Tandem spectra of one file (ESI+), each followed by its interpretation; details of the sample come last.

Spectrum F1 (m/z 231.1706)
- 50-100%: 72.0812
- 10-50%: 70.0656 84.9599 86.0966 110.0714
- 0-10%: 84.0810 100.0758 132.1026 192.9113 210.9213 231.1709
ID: Ion C11H23N2O3+, likely [M+H]+ of C11H22N2O3; structure open. RT 73 s.
Fragment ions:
- 70.0656 C4H8N+
- 72.0812 C4H10N+
- 84.0810 C5H10N+
- 86.0966 C5H12N+
- 100.0758 C5H10NO+
- 231.1709 precursor
Ranked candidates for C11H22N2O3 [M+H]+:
- Valylleucine, CC(C)CC(NC(=O)C(N)C(C)C)C(=O)O (0.08)
- ValylIsoleucine, CCC(C)C(NC(=O)C(N)C(C)C)C(=O)O (0.05)
- something else (0.87)

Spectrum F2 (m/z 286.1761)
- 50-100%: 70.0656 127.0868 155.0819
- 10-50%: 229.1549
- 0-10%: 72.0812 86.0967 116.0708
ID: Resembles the [M+H]+ spectrum of diprotin A (CCC(C)C(N)C(=O)N1CCCC1C(=O)NC(C(=O)O)C(C)CC, m/z 342.2387); the precursor differs by -C4H8. That gives C13H23N3O4 ([M+H]+). The scaffold is a hypothesis. RT 75 s.
Fragment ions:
- 70.0656 C4H8N+
- 72.0812 C4H10N+
- 86.0967 C5H12N+
- 116.0708 C5H10NO2+
- 127.0868 C6H11N2O+
- 155.0819 C7H11N2O2+
- 229.1549 C11H21N2O3+ (loss of C2H3NO)

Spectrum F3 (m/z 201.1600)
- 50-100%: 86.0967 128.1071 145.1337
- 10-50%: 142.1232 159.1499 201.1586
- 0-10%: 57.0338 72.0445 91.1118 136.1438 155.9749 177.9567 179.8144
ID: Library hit: CCC(=O)NCCCCCNC(C)=O; C10H20N2O2; [M+H]+. RT 81 s.
Fragment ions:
- 57.0338 C3H5O+
- 72.0445 C3H6NO+
- 86.0967 C5H12N+
- 128.1071 C7H14NO+ (loss of C3H7NO)
- 142.1232 C8H16NO+ (piece *CCCCCNC(=O)CC)
- 145.1337 C7H17N2O+ (piece *NCCCCCNC(C)=O)
- 159.1499 C8H19N2O+ (loss of C2H2O)
- 201.1586 precursor

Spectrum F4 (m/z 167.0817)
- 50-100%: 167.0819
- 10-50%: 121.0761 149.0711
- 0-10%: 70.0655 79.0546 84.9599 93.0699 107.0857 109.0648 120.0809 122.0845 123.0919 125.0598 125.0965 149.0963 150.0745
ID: Ion C8H11N2O2+, likely [M+H]+ of C8H10N2O2; structure open. RT 82 s.
Fragment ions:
- 70.0655 C4H8N+ (loss of C4H3NO2)
- 93.0699 C7H9+ (loss of CH2N2O2)
- 109.0648 C7H9O+ (loss of CH2N2O)
- 121.0761 C7H9N2+ (loss of CH2O2)
- 122.0845 C7H10N2+•
- 123.0919 C7H11N2+ (loss of CO2)
- 149.0711 C8H9N2O+ (loss of H2O)
- 167.0819 precursor

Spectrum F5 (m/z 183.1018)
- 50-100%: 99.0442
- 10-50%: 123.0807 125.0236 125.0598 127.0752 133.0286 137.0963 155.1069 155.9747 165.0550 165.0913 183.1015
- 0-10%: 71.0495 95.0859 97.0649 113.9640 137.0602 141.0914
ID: Ion formula C10H15O3+; adduct and structure open. RT 85 s.
Fragment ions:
- 71.0495 C4H7O+
- 95.0859 C7H11+ (loss of C3H4O3)
- 97.0649 C6H9O+ (loss of C4H6O2)
- 99.0442 C5H7O2+ (loss of C5H8O)
- 123.0807 C8H11O+ (loss of C2H4O2)
- 125.0236 C6H5O3+ (loss of C4H10)
- 125.0598 C7H9O2+ (loss of C3H6O)
- 127.0752 C7H11O2+ (loss of C3H4O)
- 137.0602 C8H9O2+ (loss of C2H6O)
- 137.0963 C9H13O+ (loss of CH2O2)
- 141.0914 C8H13O2+ (loss of C2H2O)
- 155.1069 C9H15O2+ (loss of CO)
- 165.0913 C10H13O2+ (loss of H2O)
- 183.1015 precursor

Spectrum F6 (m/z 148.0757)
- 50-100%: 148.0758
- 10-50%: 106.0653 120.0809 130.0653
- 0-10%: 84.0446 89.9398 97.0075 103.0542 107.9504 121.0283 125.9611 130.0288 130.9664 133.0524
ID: Ion formula C9H10NO+; adduct and structure open. RT 87 s.
Fragment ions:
- 84.0446 C4H6NO+ (loss of C5H4)
- 103.0542 C8H7+ (loss of CH3NO)
- 106.0653 C7H8N+ (loss of C2H2O)
- 120.0809 C8H10N+ (loss of CO)
- 130.0653 C9H8N+ (loss of H2O)
- 133.0524 C8H7NO+•
- 148.0758 precursor
Ranked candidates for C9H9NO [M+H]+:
- O=C1CCc2ccccc2N1 (0.38)
- 2,3-dihydro-1H-quinolin-4-one, O=C1CCNc2ccccc21 (0.05)
- something else (0.57)

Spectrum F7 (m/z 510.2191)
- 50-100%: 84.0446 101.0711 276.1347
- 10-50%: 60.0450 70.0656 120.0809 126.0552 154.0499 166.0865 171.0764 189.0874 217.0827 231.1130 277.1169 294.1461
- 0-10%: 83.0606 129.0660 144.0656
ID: Ion C22H32N5O9+, likely [M+H]+ of C22H31N5O9; structure open. Likely class: Polypeptides. RT 98 s.
Fragment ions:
- 60.0450 C2H6NO+
- 70.0656 C4H8N+
- 83.0606 C4H7N2+
- 84.0446 C4H6NO+
- 101.0711 C4H9N2O+
- 120.0809 C8H10N+
- 126.0552 C6H8NO2+
- 129.0660 C5H9N2O2+
- 144.0656 C6H10NO3+
- 154.0499 C7H8NO3+
- 166.0865 C9H12NO2+
- 171.0764 C7H11N2O3+
- 189.0874 C7H13N2O4+
- 217.0827 C8H13N2O5+
- 231.1130 C13H15N2O2+
- 276.1347 C14H18N3O3+
- 294.1461 C14H20N3O4+
Ranked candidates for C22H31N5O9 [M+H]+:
- NC(=O)CCC(NC(=O)C(CCC(=O)O)NC(=O)C(N)CO)C(=O)NC(Cc1ccccc1)C(=O)O (in silico) (0.17)
- something else (0.83)

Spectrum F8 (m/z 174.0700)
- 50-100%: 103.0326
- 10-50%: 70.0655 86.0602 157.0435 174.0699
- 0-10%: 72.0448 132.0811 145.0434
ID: The ion is best explained as C6H12N3OS+. RT 106 s.
Fragment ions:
- 70.0655 C4H8N+
- 86.0602 C4H8NO+ (loss of C2H4N2S)
- 103.0326 C3H7N2S+ (loss of C3H5NO)
- 157.0435 C6H9N2OS+ (loss of NH3)
- 174.0699 precursor

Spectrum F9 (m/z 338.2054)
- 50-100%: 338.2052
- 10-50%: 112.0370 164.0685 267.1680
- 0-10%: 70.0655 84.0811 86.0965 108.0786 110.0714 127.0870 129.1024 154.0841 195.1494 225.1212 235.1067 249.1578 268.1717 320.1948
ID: Ion C15H29N3NaO4+, likely [M+Na]+ of C15H29N3O4; structure open. RT 113 s.
Fragment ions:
- 70.0655 C4H8N+
- 84.0811 C5H10N+
- 86.0965 C5H12N+
- 108.0786 C5H11NNa+
- 110.0714 C5H8N3+
- 112.0370 C3H7NNaO2+
- 127.0870 C6H11N2O+
- 129.1024 C6H13N2O+
- 154.0841 C6H13NNaO2+
- 164.0685 C7H11NNaO2+
- 195.1494 C11H19N2O+
- 225.1212 C9H18N2NaO3+
- 249.1578 C12H22N2NaO2+ (loss of C3H7NO2)
- 267.1680 C12H24N2NaO3+ (loss of C3H5NO)
- 320.1948 C15H27N3NaO3+ (loss of H2O)
- 338.2052 precursor

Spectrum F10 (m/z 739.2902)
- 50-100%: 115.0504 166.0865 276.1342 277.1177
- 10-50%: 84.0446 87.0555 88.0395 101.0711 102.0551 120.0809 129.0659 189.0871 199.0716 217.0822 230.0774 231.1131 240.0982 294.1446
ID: Ion C30H43N8O14+, likely [M+H]+ of C30H42N8O14; structure open. RT 118 s.
Fragment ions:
- 84.0446 C4H6NO+
- 87.0555 C3H7N2O+
- 88.0395 C3H6NO2+
- 101.0711 C4H9N2O+
- 102.0551 C4H8NO2+
- 115.0504 C4H7N2O2+
- 120.0809 C8H10N+
- 129.0659 C5H9N2O2+
- 166.0865 C9H12NO2+
- 189.0871 C7H13N2O4+
- 199.0716 C8H11N2O4+
- 217.0822 C8H13N2O5+
- 230.0774 C8H12N3O5+
- 231.1131 C13H15N2O2+
- 240.0982 C10H14N3O4+
- 276.1342 C14H18N3O3+
- 277.1177 C14H17N2O4+
- 294.1446 C14H20N3O4+

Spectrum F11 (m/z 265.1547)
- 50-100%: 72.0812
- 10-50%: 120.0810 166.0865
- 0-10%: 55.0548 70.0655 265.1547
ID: [M+H]+, C14H20N2O3, CC(C)C(N)C(=O)NC(Cc1ccccc1)C(=O)O, Valylphenylalanine [level 2]. RT 119 s.
Fragment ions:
- 55.0548 C4H7+
- 70.0655 C4H8N+
- 72.0812 C4H10N+ valine immonium
- 120.0810 C8H10N+ phenylalanine immonium
- 166.0865 C9H12NO2+ (piece *NC(Cc1ccccc1)C(=O)O)
- 265.1547 precursor

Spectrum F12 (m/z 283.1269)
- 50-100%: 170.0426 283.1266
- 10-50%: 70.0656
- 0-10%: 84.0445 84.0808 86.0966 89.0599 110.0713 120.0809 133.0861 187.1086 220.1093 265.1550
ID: Ion C11H20N2NaO5+, likely [M+Na]+ of C11H20N2O5; structure open. RT 125 s.
Fragment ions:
- 70.0656 C4H8N+
- 84.0808 C5H10N+
- 89.0599 C4H9O2+
- 170.0426 C5H9NNaO4+
- 187.1086 C8H15N2O3+ (loss of C3H5NaO2)
- 283.1266 precursor
Ranked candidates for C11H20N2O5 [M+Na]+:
- Isoleucylglutamate, CCC(C)C(N)C(=O)NC(CCC(=O)O)C(=O)O (0.09)
- Leu-Glu, CC(C)CC(N)C(=O)NC(CCC(=O)O)C(=O)O (0.05)
- something else (0.86)

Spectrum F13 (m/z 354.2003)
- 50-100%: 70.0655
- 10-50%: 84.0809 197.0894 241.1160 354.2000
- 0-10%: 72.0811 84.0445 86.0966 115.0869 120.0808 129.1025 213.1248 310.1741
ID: Ion C15H29N3NaO5+, likely [M+Na]+ of C15H29N3O5; structure open. RT 127 s.
Fragment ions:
- 70.0655 C4H8N+
- 84.0445 C4H6NO+
- 84.0809 C5H10N+
- 86.0966 C5H12N+
- 115.0869 C5H11N2O+
- 120.0808 C8H10N+
- 129.1025 C6H13N2O+
- 197.0894 C7H14N2NaO3+
- 241.1160 C9H18N2NaO4+
- 310.1741 C13H25N3NaO4+ (loss of C2H4O)
- 354.2000 precursor

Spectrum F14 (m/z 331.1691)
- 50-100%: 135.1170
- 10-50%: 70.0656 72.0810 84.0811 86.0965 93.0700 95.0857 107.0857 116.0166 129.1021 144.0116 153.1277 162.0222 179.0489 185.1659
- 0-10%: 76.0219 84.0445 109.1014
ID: Ion formula C15H27N2O4S+; adduct and structure open. Likely class: Carboxylic acids and derivatives. RT 138 s.
Fragment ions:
- 70.0656 C4H8N+
- 72.0810 C4H10N+
- 76.0219 C2H6NS+
- 84.0445 C4H6NO+
- 84.0811 C5H10N+
- 86.0965 C5H12N+
- 93.0700 C7H9+
- 95.0857 C7H11+
- 107.0857 C8H11+
- 109.1014 C8H13+
- 116.0166 C4H6NOS+
- 129.1021 C6H13N2O+
- 135.1170 C10H15+
- 144.0116 C5H6NO2S+
- 153.1277 C10H17O+
- 162.0222 C5H8NO3S+
- 185.1659 C10H21N2O+

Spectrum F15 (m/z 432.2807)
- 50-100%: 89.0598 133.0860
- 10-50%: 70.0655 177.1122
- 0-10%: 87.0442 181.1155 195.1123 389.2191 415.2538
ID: Ion formula C18H42NO10+; adduct and structure open. RT 159 s.
Fragment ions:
- 87.0442 C4H7O2+
- 89.0598 C4H9O2+
- 133.0860 C6H13O3+
- 177.1122 C8H17O4+
- 415.2538 C18H39O10+ (loss of NH3)

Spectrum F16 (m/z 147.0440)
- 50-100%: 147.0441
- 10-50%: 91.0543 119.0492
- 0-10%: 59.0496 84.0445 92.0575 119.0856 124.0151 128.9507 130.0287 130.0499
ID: Ion formula C9H7O2+; adduct and structure open. RT 162 s.
Fragment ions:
- 91.0543 C7H7+ (loss of C2O2)
- 119.0492 C8H7O+ (loss of CO)
- 147.0441 precursor

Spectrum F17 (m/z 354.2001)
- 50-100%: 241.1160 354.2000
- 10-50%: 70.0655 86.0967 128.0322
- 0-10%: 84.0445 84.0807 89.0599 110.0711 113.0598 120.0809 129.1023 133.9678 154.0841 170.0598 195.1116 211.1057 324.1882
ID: Ion C15H29N3NaO5+, likely [M+Na]+ of C15H29N3O5; structure open. RT 164 s.
Fragment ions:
- 70.0655 C4H8N+
- 84.0445 C4H6NO+
- 84.0807 C5H10N+
- 86.0967 C5H12N+
- 110.0711 C5H8N3+
- 120.0809 C8H10N+
- 128.0322 C3H7NNaO3+
- 129.1023 C6H13N2O+
- 154.0841 C6H13NNaO2+
- 170.0598 C11H8NO+
- 211.1057 C8H16N2NaO3+
- 241.1160 C9H18N2NaO4+
- 354.2000 precursor
Ranked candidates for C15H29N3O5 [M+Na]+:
- Ile-Ser-Ile, CCC(C)C(N)C(=O)NC(CO)C(=O)NC(C(=O)O)C(C)CC (0.12)
- something else (0.88)

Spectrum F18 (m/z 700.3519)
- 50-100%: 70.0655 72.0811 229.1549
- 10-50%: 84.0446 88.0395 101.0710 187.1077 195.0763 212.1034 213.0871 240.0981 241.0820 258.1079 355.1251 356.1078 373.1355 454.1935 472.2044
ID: Ion C30H50N7O12+, likely [M+H]+ of C30H49N7O12; structure open. RT 165 s.
Fragment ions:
- 70.0655 C4H8N+
- 72.0811 C4H10N+
- 84.0446 C4H6NO+
- 88.0395 C3H6NO2+
- 101.0710 C4H9N2O+
- 187.1077 C8H15N2O3+
- 195.0763 C9H11N2O3+
- 212.1034 C9H14N3O3+
- 213.0871 C9H13N2O4+
- 229.1549 C11H21N2O3+
- 240.0981 C10H14N3O4+
- 241.0820 C10H13N2O5+
- 258.1079 C10H16N3O5+
- 472.2044 C19H30N5O9+

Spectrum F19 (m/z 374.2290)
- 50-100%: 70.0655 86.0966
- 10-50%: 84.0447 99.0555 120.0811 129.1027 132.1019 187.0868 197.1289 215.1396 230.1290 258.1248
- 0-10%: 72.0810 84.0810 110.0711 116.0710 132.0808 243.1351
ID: Ion C17H32N3O6+, likely [M+H]+ of C17H31N3O6; structure open. RT 166 s.
Fragment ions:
- 70.0655 C4H8N+
- 72.0810 C4H10N+
- 84.0447 C4H6NO+
- 84.0810 C5H10N+
- 86.0966 C5H12N+
- 99.0555 C4H7N2O+
- 110.0711 C5H8N3+
- 116.0710 C5H10NO2+
- 120.0811 C8H10N+
- 129.1027 C6H13N2O+
- 132.0808 C9H10N+
- 132.1019 C6H14NO2+
- 187.0868 C11H11N2O+
- 197.1289 C10H17N2O2+
- 215.1396 C10H19N2O3+
- 243.1351 C11H19N2O4+
- 258.1248 C14H16N3O2+

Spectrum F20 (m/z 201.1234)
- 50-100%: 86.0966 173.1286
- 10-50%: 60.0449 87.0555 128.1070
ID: Ion formula C9H17N2O3+; adduct and structure open. RT 180 s.
Fragment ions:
- 60.0449 C2H6NO+
- 86.0966 C5H12N+
- 87.0555 C3H7N2O+
- 128.1070 C7H14NO+ (loss of C2H3NO2)
- 173.1286 C8H17N2O2+ (loss of CO)

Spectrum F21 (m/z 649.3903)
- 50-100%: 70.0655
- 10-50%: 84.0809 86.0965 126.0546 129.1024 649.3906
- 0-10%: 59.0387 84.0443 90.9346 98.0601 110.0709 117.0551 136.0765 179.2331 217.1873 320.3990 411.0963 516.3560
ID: Ion C30H54N6NaO8+, likely [M+Na]+ of C30H54N6O8; structure open. Another ion of the same compound would help confirm this. RT 187 s.
Fragment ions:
- 70.0655 C4H8N+
- 84.0443 C4H6NO+
- 84.0809 C5H10N+
- 86.0965 C5H12N+
- 98.0601 C5H8NO+
- 110.0709 C5H8N3+
- 117.0551 C5H9O3+
- 126.0546 C6H8NO2+
- 129.1024 C6H13N2O+
- 136.0765 C8H10NO+
- 516.3560 C28H46N5O4+
- 649.3906 precursor

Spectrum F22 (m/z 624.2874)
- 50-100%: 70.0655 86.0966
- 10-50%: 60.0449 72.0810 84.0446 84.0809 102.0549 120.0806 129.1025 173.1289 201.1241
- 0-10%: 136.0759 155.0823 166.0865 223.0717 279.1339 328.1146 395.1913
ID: Ion C28H42N5O11+, likely [M+H]+ of C28H41N5O11; structure open. RT 188 s.
Fragment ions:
- 60.0449 C2H6NO+
- 70.0655 C4H8N+
- 72.0810 C4H10N+
- 84.0446 C4H6NO+
- 84.0809 C5H10N+
- 86.0966 C5H12N+
- 102.0549 C4H8NO2+
- 120.0806 C8H10N+
- 129.1025 C6H13N2O+
- 136.0759 C8H10NO+
- 155.0823 C7H11N2O2+
- 166.0865 C9H12NO2+
- 173.1289 C8H17N2O2+
- 201.1241 C9H17N2O3+
- 223.0717 C10H11N2O4+
- 279.1339 C14H19N2O4+
- 328.1146 C13H18N3O7+
Ranked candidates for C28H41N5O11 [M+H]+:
- CC(C)CC(NC(=O)C(CO)NC(=O)C(CCC(=O)O)NC(=O)C(N)CCC(=O)O)C(=O)NC(Cc1ccccc1)C(=O)O (in silico) (0.10)
- something else (0.90)

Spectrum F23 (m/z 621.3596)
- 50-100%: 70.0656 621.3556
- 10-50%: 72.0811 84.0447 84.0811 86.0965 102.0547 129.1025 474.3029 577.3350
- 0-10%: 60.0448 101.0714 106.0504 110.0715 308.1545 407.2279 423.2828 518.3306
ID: Ion C28H50N6NaO8+, likely [M+Na]+ of C28H50N6O8; structure open. Likely class: Polypeptides. Another ion of the same compound would help confirm this. RT 190 s.
Fragment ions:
- 60.0448 C2H6NO+
- 70.0656 C4H8N+
- 72.0811 C4H10N+
- 84.0447 C4H6NO+
- 84.0811 C5H10N+
- 86.0965 C5H12N+
- 101.0714 C4H9N2O+
- 102.0547 C4H8NO2+
- 106.0504 C3H8NO3+
- 110.0715 C5H8N3+
- 129.1025 C6H13N2O+
- 308.1545 C8H23N5NaO6+
- 518.3306 C25H45N5NaO5+
- 621.3556 precursor

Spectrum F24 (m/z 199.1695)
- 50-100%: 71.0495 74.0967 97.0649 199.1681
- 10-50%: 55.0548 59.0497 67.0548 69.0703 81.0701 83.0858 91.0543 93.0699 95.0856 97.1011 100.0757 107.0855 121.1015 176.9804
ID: Ion C12H23O2+, likely [M+H]+ of C12H22O2; structure open. RT 211 s.
Fragment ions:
- 55.0548 C4H7+
- 59.0497 C3H7O+
- 67.0548 C5H7+
- 69.0703 C5H9+
- 71.0495 C4H7O+
- 81.0701 C6H9+
- 83.0858 C6H11+
- 91.0543 C7H7+
- 93.0699 C7H9+
- 95.0856 C7H11+
- 97.0649 C6H9O+
- 97.1011 C7H13+
- 107.0855 C8H11+ (loss of C4H12O2)
- 121.1015 C9H13+ (loss of C3H10O2)
- 199.1681 precursor

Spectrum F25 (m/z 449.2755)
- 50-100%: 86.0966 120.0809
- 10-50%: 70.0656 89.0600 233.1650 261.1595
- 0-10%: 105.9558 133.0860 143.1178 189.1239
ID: Ion C23H37N4O5+, likely [M+H]+ of C23H36N4O5; structure open. RT 214 s.
Fragment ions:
- 70.0656 C4H8N+
- 86.0966 C5H12N+
- 120.0809 C8H10N+
- 143.1178 C7H15N2O+
- 189.1239 C8H17N2O3+
- 233.1650 C14H21N2O+
- 261.1595 C15H21N2O2+

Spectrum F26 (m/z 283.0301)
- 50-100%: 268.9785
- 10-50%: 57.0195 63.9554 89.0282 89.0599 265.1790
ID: Unassigned. RT 228 s.

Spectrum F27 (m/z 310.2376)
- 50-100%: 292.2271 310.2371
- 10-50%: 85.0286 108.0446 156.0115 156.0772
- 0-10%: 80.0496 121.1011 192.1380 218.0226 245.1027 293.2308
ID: Best ion formula, uncertain: C18H32NO3+. Another ion of the same compound would help confirm this. RT 232 s.
Fragment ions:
- 80.0496 C5H6N+
- 85.0286 C4H5O2+
- 108.0446 C6H6NO+
- 121.1011 C9H13+
- 192.1380 C12H18NO+
- 292.2271 C18H30NO2+ (loss of H2O)
- 310.2371 precursor

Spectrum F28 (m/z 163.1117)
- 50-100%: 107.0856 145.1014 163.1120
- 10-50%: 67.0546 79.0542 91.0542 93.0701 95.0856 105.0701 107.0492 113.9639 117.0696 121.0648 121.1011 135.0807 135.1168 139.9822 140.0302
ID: Ion formula C11H15O+; adduct and structure open. RT 234 s.
Fragment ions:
- 67.0546 C5H7+ (loss of C6H8O)
- 79.0542 C6H7+ (loss of C5H8O)
- 91.0542 C7H7+ (loss of C4H8O)
- 93.0701 C7H9+ (loss of C4H6O)
- 95.0856 C7H11+ (loss of C4H4O)
- 105.0701 C8H9+ (loss of C3H6O)
- 107.0492 C7H7O+ (loss of C4H8)
- 107.0856 C8H11+ (loss of C3H4O)
- 117.0696 C9H9+ (loss of C2H6O)
- 121.0648 C8H9O+ (loss of C3H6)
- 121.1011 C9H13+ (loss of C2H2O)
- 135.0807 C9H11O+ (loss of C2H4)
- 135.1168 C10H15+ (loss of CO)
- 145.1014 C11H13+ (loss of H2O)
- 163.1120 precursor

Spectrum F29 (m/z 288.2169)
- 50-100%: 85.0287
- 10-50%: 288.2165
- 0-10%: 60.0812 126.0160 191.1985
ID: Ion formula C15H30NO4+; adduct and structure open. RT 235 s.
Fragment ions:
- 60.0812 C3H10N+
- 85.0287 C4H5O2+
- 288.2165 precursor

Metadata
Organism: Homo sapiens
MS platform: Q Exactive
Material: saliva
Extract: 80% methanol
Time: waking
Project: SEED - Saliva Dataset
Accession: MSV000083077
